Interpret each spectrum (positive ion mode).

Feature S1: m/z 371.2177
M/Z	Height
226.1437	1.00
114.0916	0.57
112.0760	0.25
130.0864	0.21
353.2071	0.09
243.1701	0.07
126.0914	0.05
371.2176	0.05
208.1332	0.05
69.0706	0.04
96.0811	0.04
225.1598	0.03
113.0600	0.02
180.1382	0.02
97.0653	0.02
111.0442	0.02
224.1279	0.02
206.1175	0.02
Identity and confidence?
Ion formula C18H31N2O6+; adduct and structure open. Retention 3.3 min.
Peaks:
m/z 69.0706 C5H9+
m/z 112.0760 C6H10NO+
m/z 114.0916 C6H12NO+
m/z 126.0914 C7H12NO+
m/z 130.0864 C6H12NO2+
m/z 208.1332 C12H18NO2+ (C6H13NO4 lost)
m/z 226.1437 C12H20NO3+ (C6H11NO3 lost)
m/z 243.1701 C12H23N2O3+ (C6H8O3 lost)
m/z 371.2176 C18H31N2O6+ precursor

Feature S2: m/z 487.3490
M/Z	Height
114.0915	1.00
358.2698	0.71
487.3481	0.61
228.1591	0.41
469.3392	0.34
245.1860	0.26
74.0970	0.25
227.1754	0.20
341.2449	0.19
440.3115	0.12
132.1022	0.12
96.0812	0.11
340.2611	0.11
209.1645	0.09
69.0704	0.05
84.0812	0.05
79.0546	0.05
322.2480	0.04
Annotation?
C24H47N4O6+; most likely C24H46N4O6 as [M+H]+. No structure assigned. Retention 2.8 min.
Peaks:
m/z 69.0704 C5H9+
m/z 74.0970 C4H12N+
m/z 79.0546 C6H7+
m/z 84.0812 C5H10N+
m/z 96.0812 C6H10N+
m/z 114.0915 C6H12NO+
m/z 132.1022 C6H14NO2+
m/z 209.1645 C12H21N2O+
m/z 227.1754 C12H23N2O2+
m/z 245.1860 C12H25N2O3+
m/z 340.2611 C18H34N3O3+ (C6H13NO3 lost)
m/z 341.2449 C18H33N2O4+ (C6H14N2O2 lost)
m/z 469.3392 C24H45N4O5+ (H2O lost)
m/z 487.3481 C24H47N4O6+ precursor

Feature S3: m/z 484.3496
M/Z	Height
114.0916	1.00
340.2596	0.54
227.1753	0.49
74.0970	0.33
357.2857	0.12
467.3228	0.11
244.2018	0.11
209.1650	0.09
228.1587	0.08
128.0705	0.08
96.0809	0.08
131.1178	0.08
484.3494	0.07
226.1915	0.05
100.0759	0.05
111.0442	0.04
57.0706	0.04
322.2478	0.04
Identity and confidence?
C24H46N5O5+; most likely C24H45N5O5 as [M+H]+. No structure assigned. Retention 3.3 min.
Peaks:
m/z 74.0970 C4H12N+
m/z 96.0809 C6H10N+
m/z 100.0759 C5H10NO+
m/z 114.0916 C6H12NO+
m/z 128.0705 C6H10NO2+
m/z 131.1178 C6H15N2O+
m/z 209.1650 C12H21N2O+
m/z 226.1915 C12H24N3O+
m/z 227.1753 C12H23N2O2+
m/z 244.2018 C12H26N3O2+
m/z 340.2596 C18H34N3O3+ (C6H12N2O2 lost)
m/z 484.3494 C24H46N5O5+ precursor
Candidates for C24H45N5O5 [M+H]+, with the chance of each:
NC(=O)CCCCCNC(=O)CCCCCNC(=O)CCCCCNC(=O)CCCCC(N)=O (in silico): 19%
other: 81%

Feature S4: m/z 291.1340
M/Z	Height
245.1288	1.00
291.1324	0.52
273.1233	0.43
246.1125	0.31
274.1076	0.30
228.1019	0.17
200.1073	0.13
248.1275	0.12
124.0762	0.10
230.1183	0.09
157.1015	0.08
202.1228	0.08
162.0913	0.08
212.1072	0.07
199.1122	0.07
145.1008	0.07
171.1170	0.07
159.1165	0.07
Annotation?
No annotation. Retention 3.3 min.

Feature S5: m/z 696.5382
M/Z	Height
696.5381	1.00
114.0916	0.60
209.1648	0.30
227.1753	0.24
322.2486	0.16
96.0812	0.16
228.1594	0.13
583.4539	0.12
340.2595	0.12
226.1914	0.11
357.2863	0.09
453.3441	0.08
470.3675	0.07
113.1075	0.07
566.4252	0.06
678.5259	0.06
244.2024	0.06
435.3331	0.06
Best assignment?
C36H70N7O6+; most likely C36H69N7O6 as [M+H]+. No structure assigned. Retention 3.4 min.
Peaks:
m/z 96.0812 C6H10N+
m/z 113.1075 C6H13N2+
m/z 114.0916 C6H12NO+
m/z 209.1648 C12H21N2O+
m/z 226.1914 C12H24N3O+
m/z 227.1753 C12H23N2O2+
m/z 228.1594 C12H22NO3+
m/z 244.2024 C12H26N3O2+
m/z 322.2486 C16H30N6O+•
m/z 357.2863 C18H37N4O3+
m/z 453.3441 C24H45N4O4+
m/z 470.3675 C19H48N7O6+
m/z 696.5381 C36H70N7O6+ precursor
Candidates, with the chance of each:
NCCCCCC(=O)NCCCCCC(=O)NCCCCCC(=O)NCCCCCC(=O)NCCCCCC(=O)NCCCCCC(N)=O as [M+H]+ (in silico): 19%
O=C1CCCCCNC(=O)CCCCCNC(=O)CCCCCNC(=O)CCCCCNC(=O)CCCCCNC(=O)CCCCCN1 as [M+NH4]+: 3%
other: 78%

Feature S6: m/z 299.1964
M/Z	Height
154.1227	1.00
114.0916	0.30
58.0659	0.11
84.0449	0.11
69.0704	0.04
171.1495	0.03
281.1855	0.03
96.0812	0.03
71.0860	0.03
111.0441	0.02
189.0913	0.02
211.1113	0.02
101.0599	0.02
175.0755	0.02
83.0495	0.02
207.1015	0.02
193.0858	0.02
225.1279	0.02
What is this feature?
C15H27N2O4+; most likely C15H26N2O4 as [M+H]+. No structure assigned. Retention 3.4 min.
Peaks:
m/z 58.0659 C3H8N+
m/z 84.0449 C4H6NO+
m/z 114.0916 C6H12NO+ (C9H15NO3 lost)
m/z 154.1227 C9H16NO+ (C6H11NO3 lost)

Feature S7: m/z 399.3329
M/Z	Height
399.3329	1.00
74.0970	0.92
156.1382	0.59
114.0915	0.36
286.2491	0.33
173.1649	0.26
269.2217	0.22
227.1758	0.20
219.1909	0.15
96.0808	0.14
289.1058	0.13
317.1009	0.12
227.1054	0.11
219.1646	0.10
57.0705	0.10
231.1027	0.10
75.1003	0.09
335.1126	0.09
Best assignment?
C21H43N4O3+; most likely C21H42N4O3 as [M+H]+. No structure assigned. Retention 2.8 min.
Peaks:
m/z 57.0705 C4H9+
m/z 74.0970 C4H12N+
m/z 96.0808 C6H10N+
m/z 114.0915 C6H12NO+
m/z 156.1382 C9H18NO+
m/z 173.1649 C9H21N2O+
m/z 227.1758 C12H23N2O2+ (C9H20N2O lost)
m/z 286.2491 C15H32N3O2+ (C6H11NO lost)
m/z 399.3329 C21H43N4O3+ precursor

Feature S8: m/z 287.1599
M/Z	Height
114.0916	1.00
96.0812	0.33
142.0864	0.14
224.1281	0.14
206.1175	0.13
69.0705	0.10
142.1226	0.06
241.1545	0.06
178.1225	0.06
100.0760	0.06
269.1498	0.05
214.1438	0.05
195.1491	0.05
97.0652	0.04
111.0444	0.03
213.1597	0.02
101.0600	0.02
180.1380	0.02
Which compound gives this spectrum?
Ion formula C13H23N2O5+; adduct and structure open. Retention 3.1 min.
Peaks:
m/z 69.0705 C5H9+
m/z 96.0812 C6H10N+ (C7H13NO5 lost)
m/z 100.0760 C5H10NO+ (C8H13NO4 lost)
m/z 114.0916 C6H12NO+ (C7H11NO4 lost)
m/z 142.0864 C7H12NO2+ (C6H11NO3 lost)
m/z 142.1226 C8H16NO+ (C5H7NO4 lost)
m/z 178.1225 C11H16NO+ (C2H7NO4 lost)
m/z 195.1491 C11H19N2O+ (C2H4O4 lost)
m/z 206.1175 C12H16NO2+ (CH7NO3 lost)
m/z 214.1438 C11H20NO3+ (C2H3NO2 lost)
m/z 224.1281 C12H18NO3+ (CH5NO2 lost)
m/z 241.1545 C12H21N2O3+ (CH2O2 lost)
m/z 269.1498 C13H21N2O4+ (H2O lost)

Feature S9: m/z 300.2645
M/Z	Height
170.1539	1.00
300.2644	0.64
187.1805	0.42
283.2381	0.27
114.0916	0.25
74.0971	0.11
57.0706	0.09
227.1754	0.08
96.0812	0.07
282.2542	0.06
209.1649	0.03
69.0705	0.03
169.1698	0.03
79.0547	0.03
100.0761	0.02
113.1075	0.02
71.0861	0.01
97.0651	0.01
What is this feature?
C16H34N3O2+; most likely C16H33N3O2 as [M+H]+. No structure assigned. Retention 2.7 min.
Peaks:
m/z 57.0706 C4H9+
m/z 74.0971 C4H12N+
m/z 96.0812 C6H10N+
m/z 114.0916 C6H12NO+ (C10H22N2O lost)
m/z 170.1539 C10H20NO+ (C6H14N2O lost)
m/z 187.1805 C10H23N2O+ (C6H11NO lost)
m/z 227.1754 C12H23N2O2+ (C4H11N lost)
m/z 282.2542 C16H32N3O+ (H2O lost)
m/z 283.2381 C16H31N2O2+ (NH3 lost)
m/z 300.2644 C16H34N3O2+ precursor

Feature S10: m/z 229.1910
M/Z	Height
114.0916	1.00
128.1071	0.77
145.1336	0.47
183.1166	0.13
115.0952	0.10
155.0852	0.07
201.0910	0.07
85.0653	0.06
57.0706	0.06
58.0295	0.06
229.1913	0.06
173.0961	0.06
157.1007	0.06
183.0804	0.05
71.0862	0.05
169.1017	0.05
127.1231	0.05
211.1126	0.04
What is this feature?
C12H25N2O2+; most likely C12H24N2O2 as [M+H]+. No structure assigned. Retention 3.7 min.
Peaks:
m/z 57.0706 C4H9+ (C8H16N2O2 lost)
m/z 58.0295 C2H4NO+ (C10H21NO lost)
m/z 71.0862 C5H11+ (C7H14N2O2 lost)
m/z 85.0653 C5H9O+ (C7H16N2O lost)
m/z 114.0916 C6H12NO+ (C6H13NO lost)
m/z 127.1231 C7H15N2+ (C5H10O2 lost)
m/z 128.1071 C7H14NO+ (C5H11NO lost)
m/z 145.1336 C7H17N2O+ (C5H8O lost)
m/z 229.1913 C12H25N2O2+ precursor

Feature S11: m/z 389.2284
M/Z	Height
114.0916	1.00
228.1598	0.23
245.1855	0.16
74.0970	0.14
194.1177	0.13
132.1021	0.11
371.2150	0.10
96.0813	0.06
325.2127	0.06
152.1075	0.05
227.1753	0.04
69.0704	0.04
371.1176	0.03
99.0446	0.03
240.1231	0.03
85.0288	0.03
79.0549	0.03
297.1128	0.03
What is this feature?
C18H33N2O7+; most likely C18H32N2O7 as [M+H]+. No structure assigned. Retention 3.2 min.
Peaks:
m/z 74.0970 C4H12N+
m/z 96.0813 C6H10N+
m/z 114.0916 C6H12NO+
m/z 132.1021 C6H14NO2+
m/z 152.1075 C9H14NO+
m/z 194.1177 C11H16NO2+ (C7H17NO5 lost)
m/z 227.1753 C12H23N2O2+ (C6H10O5 lost)
m/z 228.1598 C12H22NO3+ (C6H11NO4 lost)
m/z 325.2127 C17H29N2O4+ (CH2O2 + H2O lost)

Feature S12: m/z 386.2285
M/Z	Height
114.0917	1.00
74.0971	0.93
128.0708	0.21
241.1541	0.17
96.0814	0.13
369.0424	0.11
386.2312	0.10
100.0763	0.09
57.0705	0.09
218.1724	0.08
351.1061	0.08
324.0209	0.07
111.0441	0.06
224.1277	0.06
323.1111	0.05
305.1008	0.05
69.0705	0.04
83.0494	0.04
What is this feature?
Ion formula C18H32N3O6+; adduct and structure open. This ion alone may not settle the call. Retention 3.2 min.
Peaks:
m/z 57.0705 C4H9+
m/z 69.0705 C5H9+
m/z 74.0971 C4H12N+
m/z 83.0494 C5H7O+
m/z 96.0814 C6H10N+
m/z 100.0763 C5H10NO+
m/z 111.0441 C6H7O2+
m/z 114.0917 C6H12NO+
m/z 128.0708 C6H10NO2+
m/z 386.2312 C18H32N3O6+ precursor

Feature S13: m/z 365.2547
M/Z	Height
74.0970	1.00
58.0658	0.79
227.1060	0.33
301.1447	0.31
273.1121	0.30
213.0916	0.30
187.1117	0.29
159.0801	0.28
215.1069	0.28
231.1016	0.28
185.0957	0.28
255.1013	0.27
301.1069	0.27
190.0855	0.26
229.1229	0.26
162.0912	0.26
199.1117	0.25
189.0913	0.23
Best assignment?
Ion formula C19H33N4O3+; adduct and structure open. This ion alone may not settle the call. Retention 3.7 min.
Peaks:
m/z 58.0658 C3H8N+
m/z 74.0970 C4H12N+
m/z 159.0801 C11H11O+
m/z 162.0912 C10H12NO+
m/z 185.0957 C13H13O+ (C6H20N4O2 lost)
m/z 187.1117 C13H15O+ (C6H18N4O2 lost)
m/z 189.0913 C12H13O2+ (C7H20N4O lost)
m/z 190.0855 C9H10N4O+•
m/z 199.1117 C14H15O+ (C5H18N4O2 lost)

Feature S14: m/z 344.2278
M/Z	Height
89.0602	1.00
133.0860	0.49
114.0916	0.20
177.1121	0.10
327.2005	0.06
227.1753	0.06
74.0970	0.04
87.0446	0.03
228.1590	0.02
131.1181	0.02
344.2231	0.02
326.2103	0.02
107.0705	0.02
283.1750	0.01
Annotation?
Ion formula C14H34NO8+; adduct and structure open. Class: Organooxygen compounds. Retention 2.5 min.
Peaks:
m/z 89.0602 C4H9O2+
m/z 133.0860 C6H13O3+
m/z 177.1121 C8H17O4+ (C6H17NO4 lost)

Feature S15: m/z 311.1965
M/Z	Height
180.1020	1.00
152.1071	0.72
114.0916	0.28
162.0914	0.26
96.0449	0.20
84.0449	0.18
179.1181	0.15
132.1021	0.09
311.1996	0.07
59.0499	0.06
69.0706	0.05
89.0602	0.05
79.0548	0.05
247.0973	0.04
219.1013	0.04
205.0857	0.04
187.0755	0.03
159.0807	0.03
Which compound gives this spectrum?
C16H27N2O4+; most likely C16H26N2O4 as [M+H]+. No structure assigned. Retention 3.2 min.
Peaks:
m/z 59.0499 C3H7O+
m/z 69.0706 C5H9+
m/z 79.0548 C6H7+
m/z 84.0449 C4H6NO+
m/z 96.0449 C5H6NO+
m/z 114.0916 C6H12NO+ (C10H15NO3 lost)
m/z 132.1021 C6H14NO2+ (C10H13NO2 lost)
m/z 152.1071 C9H14NO+ (C7H13NO3 lost)
m/z 162.0914 C10H12NO+ (C6H15NO3 lost)
m/z 179.1181 C10H15N2O+ (C6H12O3 lost)
m/z 180.1020 C10H14NO2+ (C6H13NO2 lost)
m/z 219.1013 C13H15O3+ (C3H12N2O lost)
m/z 311.1996 C16H27N2O4+ precursor

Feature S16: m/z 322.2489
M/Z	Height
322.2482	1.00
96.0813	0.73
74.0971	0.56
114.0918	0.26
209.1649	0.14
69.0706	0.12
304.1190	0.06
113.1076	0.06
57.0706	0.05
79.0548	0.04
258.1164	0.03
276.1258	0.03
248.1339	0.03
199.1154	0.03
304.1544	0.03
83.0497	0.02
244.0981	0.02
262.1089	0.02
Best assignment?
Ion formula C18H32N3O2+; adduct and structure open. Retention 3.5 min.
Peaks:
m/z 57.0706 C4H9+
m/z 69.0706 C5H9+
m/z 74.0971 C4H12N+
m/z 79.0548 C6H7+
m/z 96.0813 C6H10N+
m/z 113.1076 C6H13N2+
m/z 114.0918 C6H12NO+
m/z 209.1649 C12H21N2O+ (C6H11NO lost)
m/z 322.2482 C18H32N3O2+ precursor
Candidates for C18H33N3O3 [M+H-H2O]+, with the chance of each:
O=C1CCCCCNC(=O)CCCCCNC(=O)CCCCCN1: 13%
other: 87%

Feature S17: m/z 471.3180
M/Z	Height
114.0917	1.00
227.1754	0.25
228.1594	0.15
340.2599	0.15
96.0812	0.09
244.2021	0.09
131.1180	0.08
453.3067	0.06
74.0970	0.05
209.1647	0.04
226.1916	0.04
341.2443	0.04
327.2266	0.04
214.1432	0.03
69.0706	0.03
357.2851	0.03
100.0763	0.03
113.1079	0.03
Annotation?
C23H43N4O6+; most likely C23H42N4O6 as [M+H]+. No structure assigned. Class: Fatty Acyls. Retention 3.4 min.
Peaks:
m/z 74.0970 C4H12N+
m/z 96.0812 C6H10N+
m/z 114.0917 C6H12NO+
m/z 131.1180 C6H15N2O+
m/z 209.1647 C12H21N2O+
m/z 227.1754 C12H23N2O2+
m/z 228.1594 C12H22NO3+
m/z 244.2021 C12H26N3O2+
m/z 340.2599 C18H34N3O3+ (C5H9NO3 lost)
Candidates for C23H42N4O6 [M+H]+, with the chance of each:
NC(=O)CCCCCNC(=O)CCCCCNC(=O)CCCCCNC(=O)CCCC(=O)O (in silico): 10%
other: 90%

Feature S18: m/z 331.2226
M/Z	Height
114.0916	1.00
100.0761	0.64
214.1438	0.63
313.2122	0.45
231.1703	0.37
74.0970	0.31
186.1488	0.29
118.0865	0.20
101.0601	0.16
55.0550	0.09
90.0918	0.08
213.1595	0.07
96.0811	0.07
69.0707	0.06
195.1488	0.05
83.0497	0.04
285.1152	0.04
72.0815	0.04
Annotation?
C16H31N2O5+; most likely C16H30N2O5 as [M+H]+. No structure assigned. Retention 2.8 min.
Peaks:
m/z 55.0550 C4H7+
m/z 69.0707 C5H9+
m/z 74.0970 C4H12N+
m/z 83.0497 C5H7O+
m/z 90.0918 C4H12NO+
m/z 96.0811 C6H10N+
m/z 100.0761 C5H10NO+
m/z 101.0601 C5H9O2+
m/z 114.0916 C6H12NO+
m/z 118.0865 C5H12NO2+
m/z 186.1488 C10H20NO2+ (C6H11NO3 lost)
m/z 195.1488 C11H19N2O+ (C5H12O4 lost)
m/z 213.1595 C11H21N2O2+ (C5H10O3 lost)
m/z 214.1438 C11H20NO3+ (C5H11NO2 lost)
m/z 231.1703 C11H23N2O3+ (C5H8O2 lost)
m/z 313.2122 C16H29N2O4+ (H2O lost)

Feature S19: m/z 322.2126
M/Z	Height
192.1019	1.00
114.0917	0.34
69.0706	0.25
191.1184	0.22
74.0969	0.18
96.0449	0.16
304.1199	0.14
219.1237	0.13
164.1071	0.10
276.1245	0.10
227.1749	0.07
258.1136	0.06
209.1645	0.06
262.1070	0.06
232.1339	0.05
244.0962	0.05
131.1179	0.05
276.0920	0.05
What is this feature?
Ion formula C17H28N3O3+; adduct and structure open. Retention 3.3 min.
Peaks:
m/z 69.0706 C5H9+
m/z 74.0969 C4H12N+
m/z 96.0449 C5H6NO+
m/z 114.0917 C6H12NO+
m/z 131.1179 C6H15N2O+ (C11H13NO2 lost)
m/z 164.1071 C10H14NO+ (C7H14N2O2 lost)
m/z 191.1184 C11H15N2O+ (C6H13NO2 lost)
m/z 192.1019 C11H14NO2+ (C6H14N2O lost)
m/z 209.1645 C12H21N2O+ (C5H7NO2 lost)
m/z 232.1339 C14H18NO2+ (C3H10N2O lost)

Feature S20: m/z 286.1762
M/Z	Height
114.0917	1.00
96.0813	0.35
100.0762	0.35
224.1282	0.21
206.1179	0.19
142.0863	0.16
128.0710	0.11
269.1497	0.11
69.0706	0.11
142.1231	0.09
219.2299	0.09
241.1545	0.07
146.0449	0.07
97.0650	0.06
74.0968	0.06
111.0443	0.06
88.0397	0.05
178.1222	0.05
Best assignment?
Ion formula C13H24N3O4+; adduct and structure open. Retention 2.4 min.
Peaks:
m/z 69.0706 C5H9+
m/z 74.0968 C4H12N+
m/z 88.0397 C3H6NO2+ (C10H18N2O2 lost)
m/z 96.0813 C6H10N+ (C7H14N2O4 lost)
m/z 97.0650 C6H9O+ (C7H15N3O3 lost)
m/z 100.0762 C5H10NO+ (C8H14N2O3 lost)
m/z 111.0443 C6H7O2+ (C7H17N3O2 lost)
m/z 114.0917 C6H12NO+ (C7H12N2O3 lost)
m/z 128.0710 C6H10NO2+ (C7H14N2O2 lost)
m/z 142.0863 C7H12NO2+ (C6H12N2O2 lost)
m/z 142.1231 C8H16NO+ (C5H8N2O3 lost)
m/z 146.0449 C5H8NO4+ (C8H16N2 lost)
m/z 206.1179 C12H16NO2+ (CH8N2O2 lost)
m/z 224.1282 C12H18NO3+ (CH6N2O lost)
m/z 241.1545 C12H21N2O3+ (CH3NO lost)
m/z 269.1497 C13H21N2O4+ (NH3 lost)

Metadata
Source given for the study: environmental samples
Acquired on: Q Exactive
Sample: method: LC-MS/MS positive mode, Q Exactive; material: seawater dissolved organic matter (PPL extract); setting: CTD cast seawater
Title: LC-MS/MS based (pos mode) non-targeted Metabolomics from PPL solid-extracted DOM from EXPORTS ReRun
